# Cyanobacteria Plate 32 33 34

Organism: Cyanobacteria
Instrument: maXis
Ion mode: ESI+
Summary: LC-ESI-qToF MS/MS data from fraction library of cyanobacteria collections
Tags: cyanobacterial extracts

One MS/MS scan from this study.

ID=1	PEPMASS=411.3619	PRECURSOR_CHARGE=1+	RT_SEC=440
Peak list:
109.101 ... 18 "C8H13+";
142.077 ... 19 "C11H10+•";
145.101 ... 16 "C11H13+";
147.119 ... 13;
157.101 ... 100 "C12H13+";
175.112 ... 13 "C12H15O+";
197.131 ... 17;
253.195 ... 12 "C19H25+";
311.256 ... 27;
393.351 ... 80 "C29H45+ (H2O lost)";
394.352 ... 20;
395.278 ... 33;
409.256 ... 73;
411.361 ... 74 "C29H47O+ (precursor)"
Interpretation: The ion is C29H47O+. Estimated probability 0.96.
Chance of each structure for C29H46O [M+H]+: CCC(C=CC(C)C1CCC2C3CC(=O)C45CC4CCC5(C)C3CCC12C)C(C)C 14%; CCC(C=CC(C)C1CCC2C3=CCC4=CC(O)CCC4(C)C3CCC21C)C(C)C 13%; 7-dehydroporiferasterol, CCC(C=CC(C)C1CCC2C3=CC=C4CC(O)CCC4(C)C3CCC21C)C(C)C 12%; something else 61%
